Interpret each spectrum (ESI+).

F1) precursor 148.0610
over 50%	84.045 [C4H6NO+ (CH2O2 + H2O lost)]
15 to 50%	130.050 [C5H8NO3+ (H2O lost)] 102.055 [C4H8NO2+ (CH2O2 lost)]
4 to 15%	148.061 [C5H10NO4+ precursor] 89.042 88.040 85.048 84.081 56.050 [C3H6N+ (C2H4O4 lost)]
up to 4%	130.967 130.087
Call: Putatively glutamic acid (C5H9NO4, [M+H]+): NC(CCC(=O)O)C(=O)O. Compound class: Carboxylic acids and derivatives. Retention time: 1.2 min.

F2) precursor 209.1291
over 50%	209.129 [C11H17N2O2+ precursor]
4 to 15%	192.103 [C11H14NO2+ (NH3 lost)] 164.107 [C10H14NO+ (CH3NO lost)] 147.092 [C9H11N2+ (C2H6O2 lost)] 140.035 109.076 [C6H9N2+] 96.044 [C5H6NO+]
up to 4%	197.056 194.046 193.098 [C10H13N2O2+ (CH4 lost)] 191.118 [C11H15N2O+ (H2O lost)] 164.071 [C9H10NO2+ (C2H7N lost)] 162.055 149.060 [C9H9O2+ (C2H8N2 lost)] 136.076 [C8H10NO+ (C3H7NO lost)] 121.065 [C8H9O+ (C3H8N2O lost)] 111.092 [C6H11N2+ (C5H6O2 lost)] 110.060 [C6H8NO+ (C5H9NO lost)] 107.049 [C7H7O+] 101.060 [C5H9O2+] 83.049 [C5H7O+] 55.055 [C4H7+]
Call: Ion formula C11H17N2O2+; adduct and structure open. (p = 0.92). Retention time: 1.3 min.

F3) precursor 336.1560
over 50%	276.135 [C14H18N3O3+ (C2H4O2 lost)]
15 to 50%	336.158 [C16H22N3O5+ precursor] 318.146 [C16H20N3O4+ (H2O lost)] 300.135 [C16H18N3O3+ (2 H2O lost)] 277.139 258.124 [C14H16N3O2+ (C2H6O3 lost)] 246.124 [C13H16N3O2+ (C3H6O3 lost)]
4 to 15%	319.150 306.146 [C15H20N3O4+ (CH2O lost)] 282.125 [C16H16N3O2+ (3 H2O lost)] 272.140 [C15H18N3O2+ (CH2O2 + H2O lost)] 259.128 240.114 [C14H14N3O+ (C2H8O4 lost)] 230.129 [C13H16N3O+] 222.122 221.129 [C12H17N2O2+] 166.087 [C9H12NO2+] 120.081 [C8H10N+] 116.071 [C5H10NO2+] 86.097 [C5H12N+] 84.081 [C5H10N+] 72.081 [C4H10N+]
Call: C16H22N3O5+; most likely C16H21N3O5 as [M+H]+. No structure assigned. (p = 0.92). Retention time: 1.3 min.

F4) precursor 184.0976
over 50%	138.092 [C8H12NO+ (CH2O2 lost)]
15 to 50%	166.087 [C9H12NO2+ (H2O lost)]
4 to 15%	184.097 [C9H14NO3+ precursor] 167.090 167.082 155.118 139.095 124.076 [C7H10NO+ (C2H4O2 lost)] 117.980 113.964 70.066 [C4H8N+]
up to 4%	179.001 167.071 140.107 140.071 139.076 138.055 115.964 114.957 110.097 95.086 84.960
Call: Ion formula C9H14NO3+; adduct and structure open. (p = 0.99). Retention time: 1.3 min.

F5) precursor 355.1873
over 50%	355.187 [C17H27N2O6+ precursor]
15 to 50%	309.181 [C16H25N2O4+ (CH2O2 lost)] 240.124 [C12H18NO4+] 187.108 [C8H15N2O3+] 70.066 [C4H8N+]
4 to 15%	337.177 [C17H25N2O5+ (H2O lost)] 337.140 310.184 295.177 255.134 [C12H19N2O4+] 236.129 [C13H18NO3+] 210.125 [C12H18O3+•] 210.113 [C11H16NO3+] 208.098 [C11H14NO3+] 207.114 [C11H15N2O2+] 198.088 192.103 [C11H14NO2+] 116.071 [C5H10NO2+] 101.060 [C5H9O2+] 86.097 [C5H12N+] 84.081 [C5H10N+] 55.055 [C4H7+]
Call: C17H27N2O6+; most likely C17H26N2O6 as [M+H]+. No structure assigned. (p = 0.81). Retention time: 1.3 min.

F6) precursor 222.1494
over 50%	222.149 [C13H20NO2+ precursor]
15 to 50%	122.097 [C8H12N+] 118.087 [C5H12NO2+] 107.049 [C7H7O+] 101.060 [C5H9O2+]
4 to 15%	178.087 [C10H12NO2+ (C3H8 lost)] 165.055 136.076 [C8H10NO+ (C5H10O lost)] 55.055 [C4H7+]
up to 4%	207.077 206.082 200.973 182.082 178.050 176.108 169.087 159.081 [C11H11O+ (C2H9NO lost)] 155.975 123.100 86.097 [C5H12N+] 83.049 [C5H7O+] 59.050
Call: Ion formula C13H20NO2+; adduct and structure open. (p = 0.97). Retention time: 1.3 min.

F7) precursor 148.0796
over 50%	100.076 [C5H10NO+ (CH4S lost)] 84.045 [C4H6NO+ (C2H8S lost)] 75.027 [C3H7S+ (C3H7NO lost)]
15 to 50%	130.050 102.055
4 to 15%	84.081 [C5H10N+ (CH4OS lost)]
up to 4%	130.967 101.079 92.053 89.042 88.039 85.048 76.030 57.034 56.050
Call: C6H14NOS+; most likely C6H13NOS as [M+H]+. No structure assigned. Class: Carboximidic acids and derivatives. (p = 0.96). Retention time: 1.3 min.
Structure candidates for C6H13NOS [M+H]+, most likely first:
- N-(2-methylsulfanylethyl)propanamide, CCC(=O)NCCSC (in silico) (22%)
- none of these (78%)

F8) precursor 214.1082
over 50%	214.108 [C10H16NO4+ precursor] 196.098 [C10H14NO3+ (H2O lost)] 168.102 [C9H14NO2+ (CH2O2 lost)] 156.102 [C8H14NO2+ (C2H2O2 lost)]
15 to 50%	197.093 197.082 [C10H13O4+ (NH3 lost)] 174.113 170.118 [C9H16NO2+ (CO2 lost)] 170.082 [C8H12NO3+ (C2H4O lost)] 169.087 [C9H13O3+ (CH3NO lost)] 155.071 [C8H11O3+ (C2H5NO lost)] 151.076 [C9H11O2+ (CH5NO2 lost)] 150.092 [C9H12NO+ (CH2O2 + H2O lost)] 130.051 [C5H8NO3+ (C5H8O lost)] 128.071 [C6H10NO2+ (C4H6O2 lost)] 116.071 [C5H10NO2+ (C5H6O2 lost)] 101.060 [C5H9O2+] 98.060 [C5H8NO+] 85.065 [C5H9O+] 84.081 [C5H10N+] 82.065 [C5H8N+] 70.066 [C4H8N+]
Call: C10H16NO4+; most likely C10H15NO4 as [M+H]+. No structure assigned. (p = 0.77). Retention time: 1.3 min.

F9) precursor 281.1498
over 50%	281.150 [C14H21N2O4+ precursor] 118.087 [C5H12NO2+] 72.081 [C4H10N+]
15 to 50%	195.114 [C10H15N2O2+ (C4H6O2 lost)] 165.055 [C9H9O3+] 101.060 [C5H9O2+]
4 to 15%	265.155 264.123 [C14H18NO4+ (NH3 lost)] 264.098 263.139 [C14H19N2O3+ (H2O lost)] 183.113 [C9H15N2O2+ (C5H6O2 lost)] 182.082 [C9H12NO3+ (C5H9NO lost)] 178.086 [C10H12NO2+] 164.071 [C9H10NO2+] 152.071 [C8H10NO2+] 136.076 [C8H10NO+] 120.081 [C8H10N+] 100.076 [C5H10NO+] 87.044 [C4H7O2+] 84.081 [C5H10N+] 70.065 [C4H8N+] 55.055 [C4H7+]
Call: C14H21N2O4+; most likely C14H20N2O4 as [M+H]+. No structure assigned. Class: Carboxylic acids and derivatives. (p = 0.98). Retention time: 1.4 min.
Structure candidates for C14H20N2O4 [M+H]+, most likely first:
- Val-Tyr, CC(C)C(N)C(=O)NC(Cc1ccc(O)cc1)C(=O)O (10%)
- none of these (90%)

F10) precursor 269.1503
over 50%	269.150 [C13H21N2O4+ precursor]
15 to 50%	142.087 [C7H12NO2+] 124.076 [C7H10NO+]
4 to 15%	252.123 [C13H18NO4+ (NH3 lost)] 252.087 251.139 [C13H19N2O3+ (H2O lost)] 224.092 [C11H14NO4+ (C2H7N lost)] 223.072 207.113 [C11H15N2O2+ (C2H6O2 lost)] 178.086 [C10H12NO2+ (C3H9NO2 lost)] 152.071 [C8H10NO2+] 151.087 [C8H11N2O+] 151.076 [C9H11O2+] 129.103 [C6H13N2O+] 126.055 [C6H8NO2+] 118.086 [C5H12NO2+] 101.060 [C5H9O2+] 95.061 [C5H7N2+] 86.097 [C5H12N+] 84.081 [C5H10N+] 72.081 [C4H10N+] 70.066 [C4H8N+]
Call: Ion formula C13H21N2O4+; adduct and structure open. (p = 0.91). Retention time: 1.4 min.
Structure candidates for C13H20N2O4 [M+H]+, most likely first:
- Cc1ncc(CO)c(CNC(C(=O)O)C(C)C)c1O (11%)
- none of these (89%)

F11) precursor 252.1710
over 50%	123.092 [C7H11N2+]
15 to 50%	252.172 [C13H22N3O2+ precursor] 234.161 [C13H20N3O+ (H2O lost)] 135.092 [C8H11N2+] 130.087 [C6H12NO2+]
4 to 15%	152.071 [C8H10NO2+] 124.096 112.076 [C6H10NO+] 101.060 [C5H9O2+] 86.097 [C5H12N+] 84.081 [C5H10N+] 55.055 [C4H7+]
up to 4%	236.129 236.092 208.098 206.118 206.082 154.050 151.124 136.076 100.076 72.081
Call: Ion formula C13H22N3O2+; adduct and structure open. (p = 0.90). Retention time: 1.4 min.

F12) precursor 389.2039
over 50%	389.204 [C16H29N4O7+ precursor]
4 to 15%	149.024 [C8H5O3+] 146.093 [C5H12N3O2+] 132.102 [C6H14NO2+]
up to 4%	371.193 [C16H27N4O6+ (H2O lost)] 299.172 [C13H23N4O4+ (C3H6O3 lost)] 272.125 [C11H18N3O5+] 197.104 [C8H13N4O2+] 173.093 [C7H13N2O3+] 167.034 [C8H7O4+] 129.103 [C6H13N2O+] 128.082 [C5H10N3O+] 117.055 [C5H9O3+] 102.055 [C4H8NO2+] 87.044 [C4H7O2+] 86.097 [C5H12N+] 86.060 [C4H8NO+] 84.081 [C5H10N+] 84.045 [C4H6NO+] 72.081 [C4H10N+] 71.086 [C5H11+] 57.071 [C4H9+]
Call: C16H29N4O7+; most likely C16H28N4O7 as [M+H]+. No structure assigned. (p = 0.94). Retention time: 1.4 min.

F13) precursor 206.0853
over 50%	146.064 [C6H12NOS+ (C2H4O2 lost)] 129.037 [C6H9OS+ (C2H7NO2 lost)] 100.076 [C5H10NO+]
15 to 50%	147.048 [C6H11O2S+ (C2H5NO lost)] 116.053 [C5H10NS+ (C3H6O3 lost)] 101.042 [C5H9S+]
4 to 15%	206.083 [C8H16NO3S+ precursor] 188.075 [C8H14NO2S+ (H2O lost)] 178.050 162.055 147.067 134.064 [C5H12NOS+ (C3H4O2 lost)] 130.041 89.006 [C3H5OS+] 87.027 [C4H7S+] 58.066 [C3H8N+] 55.018 [C3H3O+]
up to 4%	147.081 101.079 75.027 73.011 69.070
Call: C8H16NO3S+; most likely C8H15NO3S as [M+H]+. No structure assigned. Class: Carboxylic acids and derivatives. (p = 0.91). Retention time: 1.4 min.
Structure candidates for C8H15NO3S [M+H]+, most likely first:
- 3-[(2R)-2-acetamidopropyl]sulfanylpropanoic acid, CC(=O)NC(C)CSCCC(=O)O (12%)
- 3-(3-acetamidopropylsulfanyl)propanoic acid, CC(=O)NCCCSCCC(=O)O (8%)
- none of these (80%)

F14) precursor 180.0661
over 50%	120.081 108.045 [C6H6NO+ (C3H4O2 lost)]
15 to 50%	152.071 [C8H10NO2+ (CO lost)] 134.061 [C8H8NO+ (CH2O2 lost)] 106.065 [C7H8N+ (C2H2O3 lost)]
4 to 15%	180.066 [C9H10NO3+ precursor] 153.074 135.064 121.085 121.065 [C8H9O+ (CHNO2 lost)] 111.969 109.048 80.050 [C5H6N+] 79.055 [C6H7+] 72.081
up to 4%	154.050 139.964 136.076 135.081 124.040 101.060 84.081
Call: Ion formula C9H10NO3+; adduct and structure open. (p = 0.99). Retention time: 1.4 min.
Structure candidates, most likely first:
- 2-[2-formyl-5-(hydroxymethyl)pyrrol-1-yl]propanoic acid, CC(C(=O)O)n1c(C=O)ccc1CO as [M+H-H2O]+ (in silico) (12%)
- CC1C(=O)OCc2ccc(C=O)n21 as [M+H]+ (8%)
- none of these (80%)

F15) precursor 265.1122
over 50%	122.072 [C6H8N3+]
15 to 50%	144.048 [C6H10NOS+]
4 to 15%	239.024 220.134 207.066 202.124 166.087 123.075 120.081 [C8H10N+] 101.060 86.097 [C5H12N+] 55.055 [C4H7+]
up to 4%	250.072 231.149 230.165 221.013 165.103 113.964 96.045 84.081 81.045 70.066
Call: Ion formula C12H17N4OS+; adduct and structure open. Class: Diazines. (p = 1.00). Retention time: 1.4 min.

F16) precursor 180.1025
over 50%	120.081 [C8H10N+ (C2H4O2 lost)]
15 to 50%	108.045 [C6H6NO+ (C4H8O lost)]
4 to 15%	180.102 [C10H14NO2+ precursor] 152.071 [C8H10NO2+ (C2H4 lost)] 134.061 [C8H8NO+ (C2H6O lost)] 121.085 121.065 [C8H9O+ (C2H5NO lost)] 106.065 [C7H8N+ (C3H6O2 lost)]
up to 4%	111.969 109.048 80.050
Call: C10H14NO2+; most likely C10H13NO2 as [M+H]+. No structure assigned. (p = 0.95). Retention time: 1.4 min.

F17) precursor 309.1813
over 50%	309.182 [C16H25N2O4+ precursor]
15 to 50%	209.129 [C11H17N2O2+] 207.114 [C11H15N2O2+] 101.060 [C5H9O2+] 84.081 [C5H10N+]
4 to 15%	293.150 [C15H21N2O4+ (CH4 lost)] 225.124 [C11H17N2O3+ (C5H8O lost)] 191.118 [C11H15N2O+] 163.123 [C10H15N2+] 144.066 [C6H10NO3+] 130.087 [C6H12NO2+] 120.081 [C8H10N+] 96.045 [C5H6NO+] 87.044 [C4H7O2+] 86.097 [C5H12N+] 83.050 [C5H7O+] 72.081 [C4H10N+] 70.066 [C4H8N+] 55.055 [C4H7+]
up to 4%	291.134 129.103 [C6H13N2O+] 102.092 [C5H12NO+]
Call: Ion formula C16H25N2O4+; adduct and structure open. (p = 0.96). Retention time: 1.5 min.

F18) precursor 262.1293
over 50%	220.118 [C9H18NO5+ (C2H2O lost)] 202.108 [C9H16NO4+ (C2H4O2 lost)] 156.102 [C8H14NO2+] 86.097 [C5H12N+]
15 to 50%	262.129 [C11H20NO6+ precursor] 246.077 218.139 [C10H20NO4+ (CO2 lost)] 216.124 [C10H18NO4+ (CH2O2 lost)] 198.114 [C10H16NO3+ (CH2O2 + H2O lost)] 184.097 [C9H14NO3+ (C2H6O3 lost)] 174.113 [C8H16NO3+ (C3H4O3 lost)] 144.102 [C7H14NO2+] 101.060 [C5H9O2+] 100.076 [C5H10NO+] 70.066 [C4H8N+]
4 to 15%	218.082 204.066 202.087 172.134 [C9H18NO2+ (C2H2O4 lost)] 164.930 120.081 [C8H10N+] 84.081 [C5H10N+]
Call: C11H20NO6+; most likely C11H19NO6 as [M+H]+. No structure assigned. Class: Carboxylic acids and derivatives. (p = 0.96). Retention time: 1.5 min.
Structure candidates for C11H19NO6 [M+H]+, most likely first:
- CC(=O)OC(C)C(NC(C(=O)O)C(C)C)C(=O)O (19%)
- none of these (81%)

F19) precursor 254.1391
over 50%	254.139 [C13H20NO4+ precursor] 136.076 [C8H10NO+]
15 to 50%	238.108 [C12H16NO4+ (CH4 lost)] 154.087 [C8H12NO2+] 101.060 [C5H9O2+] 55.055 [C4H7+]
4 to 15%	237.124 214.108 [C10H16NO4+ (C3H4 lost)] 210.113 [C11H16NO3+ (C2H4O lost)] 196.097 [C10H14NO3+ (C3H6O lost)] 192.103 [C11H14NO2+ (C2H6O2 lost)] 192.066 [C10H10NO3+ (C3H10O lost)] 166.087 [C9H12NO2+ (C4H8O2 lost)] 154.033 140.071 [C7H10NO2+] 138.055 [C7H8NO2+] 137.080 126.055 [C6H8NO2+] 120.081 [C8H10N+] 84.081 [C5H10N+] 72.081 [C4H10N+] 70.066 [C4H8N+]
Call: Ion formula C13H20NO4+; adduct and structure open. (p = 0.93). Retention time: 1.5 min.

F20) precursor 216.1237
over 50%	113.060 [C6H9O2+] 104.071 [C4H10NO2+] 87.044 [C4H7O2+] 86.060 [C4H8NO+]
15 to 50%	216.124 [C10H18NO4+ precursor] 200.129 198.113 [C10H16NO3+ (H2O lost)] 180.103 [C10H14NO2+ (2 H2O lost)] 100.076 [C5H10NO+] 99.044 [C5H7O2+] 95.049 [C6H7O+] 84.081 [C5H10N+]
4 to 15%	172.097 [C8H14NO3+ (C2H4O lost)] 170.118 [C9H16NO2+ (CH2O2 lost)] 137.060 [C8H9O2+ (C2H9NO2 lost)] 126.092 [C7H12NO+ (C3H6O3 lost)] 98.060 [C5H8NO+] 86.097 [C5H12N+] 85.065 [C5H9O+] 82.065 [C5H8N+] 72.081 [C4H10N+] 67.055 [C5H7+]
Call: Ion formula C10H18NO4+; adduct and structure open. (p = 1.00). Retention time: 1.5 min.

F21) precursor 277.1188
over 50%	277.119 [C14H17N2O4+ precursor] 231.113 [C13H15N2O2+ (CH2O2 lost)]
15 to 50%	185.108 [C12H13N2+ (C2H4O4 lost)] 140.108 [C8H14NO+]
4 to 15%	259.109 [C14H15N2O3+ (H2O lost)] 253.987 232.117 218.081 [C12H12NO3+ (C2H5NO lost)] 211.109 [C10H15N2O3+ (C4H2O lost)] 207.102 [C12H15O3+ (C2H2N2O lost)] 186.092 [C12H12NO+ (C2H5NO3 lost)] 178.087 [C10H12NO2+ (C4H5NO2 lost)] 136.076 [C8H10NO+] 124.113 [C8H14N+] 122.097 [C8H12N+] 111.044 [C6H7O2+] 101.060 [C5H9O2+] 86.097 [C5H12N+] 84.081 [C5H10N+] 84.045 [C4H6NO+] 83.049 [C5H7O+] 72.081 [C4H10N+]
Call: C14H17N2O4+; most likely C14H16N2O4 as [M+H]+. No structure assigned. (p = 0.74). Retention time: 1.6 min.

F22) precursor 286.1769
over 50%	116.071 [C5H10NO2+]
15 to 50%	143.118 [C7H15N2O+] 86.097 [C5H12N+] 70.066 [C4H8N+]
4 to 15%	155.082 [C7H11N2O2+] 127.087 [C6H11N2O+] 117.074 84.081 [C5H10N+] 75.056 72.081 [C4H10N+]
up to 4%	241.119 [C11H17N2O4+ (C2H7N lost)] 208.883 188.069 176.108 171.113 144.122 142.123 140.035 129.103 [C6H13N2O+] 101.060 100.076 69.070
Call: Level 3: related to the [M+H]+ ion of Valylproline, CC(C)C(N)C(=O)N1CCCC1C(=O)O, with +C3H5NO (+71.0371 Da). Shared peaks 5, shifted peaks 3. So [M+H]+ of C13H23N3O4. The formula is firmer than the structure. Retention time: 1.6 min.

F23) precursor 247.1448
over 50%	188.071 [C11H10NO2+ (C3H9N lost)] 60.081 [C3H10N+ protonated trimethylamine]
15 to 50%	146.061 [C9H8NO+]
4 to 15%	247.145 [C14H19N2O2+ precursor] 189.075 156.081 [C11H10N+ (C3H9NO2 lost)] 144.081 [C10H10N+]
up to 4%	230.082 230.049 174.092 170.061 [C11H8NO+ (C3H11NO lost)] 147.064 118.066 [C8H8N+ from *c1c[nH]c2ccccc12]
Call: [M+H]+ of Hypaphorine (C14H18N2O2); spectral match. C[N+](C)(C)C(Cc1c[nH]c2ccccc12)C(=O)[O-]. Compound class: Carboxylic acids and derivatives. Retention time: 1.6 min.

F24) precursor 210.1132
over 50%	210.113 [C11H16NO3+ precursor]
15 to 50%	110.060 [C6H8NO+] 96.045 [C5H6NO+]
4 to 15%	164.107 [C10H14NO+ (CH2O2 lost)] 101.060 [C5H9O2+] 55.055 [C4H7+]
up to 4%	193.931 193.098 192.103 [C11H14NO2+ (H2O lost)] 187.918 182.045 165.103 164.071 [C9H10NO2+ (C2H6O lost)] 122.060 [C7H8NO+ (C4H8O2 lost)] 120.081 [C8H10N+ (C3H6O3 lost)] 111.092 111.064 97.048 83.049 [C5H7O+] 73.065 [C4H9O+] 73.029 [C3H5O2+] 69.070 [C5H9+]
Call: Ion formula C11H16NO3+; adduct and structure open. (p = 0.93). Retention time: 1.7 min.

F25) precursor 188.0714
over 50%	146.061 [C9H8NO+ (C2H2O lost)]
15 to 50%	188.071 [C11H10NO2+ precursor] 162.055 [C9H8NO2+ (C2H2 lost)] 144.081 [C10H10N+ (CO2 lost)] 123.081 118.066 [C8H8N+ (C3H2O2 lost)] 101.060 100.076
4 to 15%	170.061 [C11H8NO+ (H2O lost)] 147.064 144.103 142.087 130.051 129.055 128.071 105.070 [C8H9+ (C3HNO2 lost)] 95.086 88.112 86.097 81.070 72.081 55.055
Call: Ion formula C11H10NO2+; adduct and structure open. (p = 0.93). Retention time: 1.7 min.

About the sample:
Species: Homo sapiens
MS platform: Q Exactive
Run details: method: Q Exactive, C18 reverse phase, positive mode; material: feces; extract: methanol-water (1:1); material form: lyophilized; treatment: vegan diet
Title: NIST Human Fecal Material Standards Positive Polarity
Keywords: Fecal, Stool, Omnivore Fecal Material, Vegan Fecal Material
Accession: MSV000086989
